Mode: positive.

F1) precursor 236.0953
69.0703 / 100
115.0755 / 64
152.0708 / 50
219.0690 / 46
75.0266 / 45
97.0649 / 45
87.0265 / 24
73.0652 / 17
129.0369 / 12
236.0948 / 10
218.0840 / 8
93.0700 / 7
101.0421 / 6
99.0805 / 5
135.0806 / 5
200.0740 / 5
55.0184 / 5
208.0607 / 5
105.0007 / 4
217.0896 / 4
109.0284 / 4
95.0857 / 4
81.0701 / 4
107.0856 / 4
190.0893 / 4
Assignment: Ion C9H18NO4S+, likely [M+H]+ of C9H17NO4S; structure open. Class: Carboxylic acids and derivatives. RT 1.4 min.
Structure candidates for C9H17NO4S [M+H]+, most likely first: 36% 6-(2-amino-2-carboxyethyl)sulfanylhexanoic acid, NC(CSCCCCCC(=O)O)C(=O)O | 64% not listed

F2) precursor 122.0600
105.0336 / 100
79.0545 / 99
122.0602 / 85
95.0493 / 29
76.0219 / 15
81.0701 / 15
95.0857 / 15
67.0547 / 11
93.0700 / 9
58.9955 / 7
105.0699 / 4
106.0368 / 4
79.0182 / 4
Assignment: Ion formula C7H8NO+; adduct and structure open. Class: Benzene and substituted derivatives. RT 1.4 min.

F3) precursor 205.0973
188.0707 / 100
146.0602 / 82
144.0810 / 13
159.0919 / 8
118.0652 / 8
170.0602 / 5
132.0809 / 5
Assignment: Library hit: Tryptophan; C11H12N2O2; [M+H]+; NC(Cc1c[nH]c2ccccc12)C(=O)O. Alternative with the same formula: O=C(O)CNCc1c[nH]c2ccccc12. Class: Indoles and derivatives. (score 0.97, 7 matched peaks). RT 1.4 min.

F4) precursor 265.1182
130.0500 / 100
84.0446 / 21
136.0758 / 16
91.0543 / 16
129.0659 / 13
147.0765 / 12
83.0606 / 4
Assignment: C13H16N2O4, seen as [M+H]+. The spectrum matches Phenylacetylglutamine, NC(=O)CCC(NC(=O)Cc1ccccc1)C(=O)O (MSI level 2). Compound class: Carboxylic acids and derivatives. RT 1.5 min.

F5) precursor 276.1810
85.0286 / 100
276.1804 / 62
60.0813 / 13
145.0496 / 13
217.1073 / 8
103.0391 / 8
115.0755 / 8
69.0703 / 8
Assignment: [M+H]+ of CAR 6:0;O, C13H25NO5 (rule-based lipid annotation). The places of the oxygens and of any double bond are not determined. RT 1.5 min.

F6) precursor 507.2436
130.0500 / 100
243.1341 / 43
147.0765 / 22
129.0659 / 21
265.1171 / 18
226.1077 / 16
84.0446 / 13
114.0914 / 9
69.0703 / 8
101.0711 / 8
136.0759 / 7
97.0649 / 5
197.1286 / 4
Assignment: Ion formula C22H36N4NaO8+; adduct and structure open. Class: Carboxylic acids and derivatives. Another ion of the same compound would help confirm this. RT 1.5 min.

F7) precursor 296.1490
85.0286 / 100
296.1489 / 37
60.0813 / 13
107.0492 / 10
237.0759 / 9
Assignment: Ion formula C15H22NO5+; adduct and structure open. Class: Fatty Acyls. RT 1.5 min.
Structure candidates for C15H21NO5 [M+H]+, most likely first: 28% 4-hydroxyphenylacetoylcarnitine, C[N+](C)(C)CC(CC(=O)[O-])OC(=O)Cc1ccc(O)cc1 | 3% C[N+](C)(C)CC(CC(=O)[O-])OC(=O)Cc1cccc(O)c1 (in silico) | 69% not listed

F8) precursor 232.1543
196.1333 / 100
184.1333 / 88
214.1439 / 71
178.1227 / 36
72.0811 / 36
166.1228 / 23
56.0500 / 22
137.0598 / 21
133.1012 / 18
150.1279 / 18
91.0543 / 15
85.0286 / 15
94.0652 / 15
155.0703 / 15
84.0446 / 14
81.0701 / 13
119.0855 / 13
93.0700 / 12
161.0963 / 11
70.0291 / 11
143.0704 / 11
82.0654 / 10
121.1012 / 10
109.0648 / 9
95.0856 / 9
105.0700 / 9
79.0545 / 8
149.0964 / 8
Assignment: Ion formula C11H22NO4+; adduct and structure open. RT 1.5 min.

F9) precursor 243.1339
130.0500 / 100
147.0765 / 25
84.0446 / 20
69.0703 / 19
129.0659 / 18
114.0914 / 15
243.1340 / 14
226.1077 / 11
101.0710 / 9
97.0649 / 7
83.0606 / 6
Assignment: Ion formula C11H19N2O4+; adduct and structure open. Class: Carboxylic acids and derivatives. RT 1.6 min.

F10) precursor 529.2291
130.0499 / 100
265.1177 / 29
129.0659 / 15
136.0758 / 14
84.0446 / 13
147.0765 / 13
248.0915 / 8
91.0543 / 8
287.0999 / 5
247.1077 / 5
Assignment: Ion formula C26H33N4O8+; adduct and structure open. Class: Carboxylic acids and derivatives. RT 1.6 min.
Structure candidates for C13H16N2O4 [2M+H]+, most likely first: 30% Phenylacetylglutamine, NC(=O)CCC(NC(=O)Cc1ccccc1)C(=O)O | 70% not listed

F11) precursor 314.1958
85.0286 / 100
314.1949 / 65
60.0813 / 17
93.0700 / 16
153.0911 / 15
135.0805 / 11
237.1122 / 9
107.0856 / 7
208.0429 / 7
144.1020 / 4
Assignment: CAR 9:2;O, C16H27NO5, [M+H]+; acylcarnitine by its class-specific fragments. RT 1.6 min.

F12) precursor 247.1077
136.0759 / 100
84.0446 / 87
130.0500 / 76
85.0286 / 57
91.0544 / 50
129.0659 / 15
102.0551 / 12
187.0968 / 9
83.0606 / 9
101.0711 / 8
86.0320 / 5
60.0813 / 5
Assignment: Best structure, with high confidence: Phenylacetylglutamine, NC(=O)CCC(NC(=O)Cc1ccccc1)C(=O)O (C13H16N2O4, [M+H-H2O]+). Class: Carboxylic acids and derivatives. RT 1.6 min.
Structure candidates, most likely first: 90% Phenylacetylglutamine, NC(=O)CCC(NC(=O)Cc1ccccc1)C(=O)O as [M+H-H2O]+ | 7% Antineoplaston A10, O=C1CCC(NC(=O)Cc2ccccc2)C(=O)N1 as [M+H]+ | 3% not listed

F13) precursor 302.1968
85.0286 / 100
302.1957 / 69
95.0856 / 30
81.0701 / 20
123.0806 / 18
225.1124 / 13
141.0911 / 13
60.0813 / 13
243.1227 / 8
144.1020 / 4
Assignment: CAR 8:1;O, C15H27NO5, [M+H]+; acylcarnitine by its class-specific fragments. RT 1.7 min.

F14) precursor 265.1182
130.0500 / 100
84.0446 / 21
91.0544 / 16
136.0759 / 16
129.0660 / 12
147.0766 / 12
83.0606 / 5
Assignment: [M+H]+, C13H16N2O4, NC(=O)CCC(NC(=O)Cc1ccccc1)C(=O)O, Phenylacetylglutamine [level 2]. Class: Organic acids and derivatives > Carboxylic acids and derivatives. RT 1.7 min.

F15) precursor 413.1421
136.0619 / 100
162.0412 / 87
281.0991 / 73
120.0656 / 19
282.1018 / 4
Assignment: N6-Threonylcarbamoyladenosine, C15H20N6O8, [M+H]+, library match (level 2). SMILES C1(O)C(CO)OC(n2cnc3c(NC(=O)NC(C(=O)O)C(C)O)ncnc32)C1O. Class: Nucleosides, nucleotides, and analogues / Purine nucleosides. RT 1.7 min.

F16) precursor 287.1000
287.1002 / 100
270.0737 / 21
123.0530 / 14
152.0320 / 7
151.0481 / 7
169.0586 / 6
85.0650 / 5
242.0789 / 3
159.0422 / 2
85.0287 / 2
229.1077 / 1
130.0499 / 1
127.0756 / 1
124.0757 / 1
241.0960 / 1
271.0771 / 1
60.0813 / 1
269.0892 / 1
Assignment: Tentative: Phenylacetylglutamine (C13H16N2O4, [M+Na]+), NC(=O)CCC(NC(=O)Cc1ccccc1)C(=O)O, or a close isomer. Compound class: Organic acids and derivatives > Carboxylic acids and derivatives. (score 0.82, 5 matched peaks). RT 1.7 min.

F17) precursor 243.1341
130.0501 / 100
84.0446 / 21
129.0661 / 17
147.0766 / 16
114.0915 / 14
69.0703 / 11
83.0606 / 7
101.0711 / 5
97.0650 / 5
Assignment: Ion formula C11H19N2O4+; adduct and structure open. Class: Carboxylic acids and derivatives. RT 1.7 min.

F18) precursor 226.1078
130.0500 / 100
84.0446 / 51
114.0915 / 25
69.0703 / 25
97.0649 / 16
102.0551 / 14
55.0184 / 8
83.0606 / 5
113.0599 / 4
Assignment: Ion formula C11H16NO4+; adduct and structure open. Class: Carboxylic acids and derivatives. RT 1.8 min.

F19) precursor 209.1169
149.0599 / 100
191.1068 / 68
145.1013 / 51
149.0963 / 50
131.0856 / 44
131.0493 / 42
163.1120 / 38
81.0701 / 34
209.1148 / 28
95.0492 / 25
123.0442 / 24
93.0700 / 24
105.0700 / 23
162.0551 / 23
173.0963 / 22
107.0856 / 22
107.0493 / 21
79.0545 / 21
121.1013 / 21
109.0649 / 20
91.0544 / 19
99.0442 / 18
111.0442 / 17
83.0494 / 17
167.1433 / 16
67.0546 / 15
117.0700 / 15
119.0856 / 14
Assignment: Ion formula C12H17O3+; adduct and structure open. RT 1.8 min.

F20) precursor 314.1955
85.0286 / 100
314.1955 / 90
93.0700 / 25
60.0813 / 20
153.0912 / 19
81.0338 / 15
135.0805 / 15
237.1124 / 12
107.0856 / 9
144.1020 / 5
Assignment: Level 3: CAR 9:2;O | C16H27NO5 | [M+H]+. RT 1.8 min.

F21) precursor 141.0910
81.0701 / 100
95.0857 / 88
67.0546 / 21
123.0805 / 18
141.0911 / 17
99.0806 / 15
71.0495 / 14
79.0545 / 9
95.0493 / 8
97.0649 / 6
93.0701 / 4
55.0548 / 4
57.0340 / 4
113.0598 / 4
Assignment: Ion formula C8H13O2+; adduct and structure open. RT 1.8 min.

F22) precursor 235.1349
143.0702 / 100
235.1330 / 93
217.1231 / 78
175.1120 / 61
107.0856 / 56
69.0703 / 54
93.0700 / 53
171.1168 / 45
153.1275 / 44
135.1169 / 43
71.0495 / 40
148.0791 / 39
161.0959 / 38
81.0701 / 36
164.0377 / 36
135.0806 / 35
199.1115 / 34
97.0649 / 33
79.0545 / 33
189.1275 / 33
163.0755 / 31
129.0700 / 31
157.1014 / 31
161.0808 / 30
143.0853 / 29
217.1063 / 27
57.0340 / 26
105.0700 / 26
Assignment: Ion formula C14H19O3+; adduct and structure open. RT 1.8 min.

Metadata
Sample origin: Homo sapiens
MS platform: Q Exactive
Extract: methanol
Clinical group: healthy
Material: urine
Method: C18 positive ESI, Q Exactive
Dataset: Amerindians UrbanizationGradient
Tags: feces, urine, skin, urban
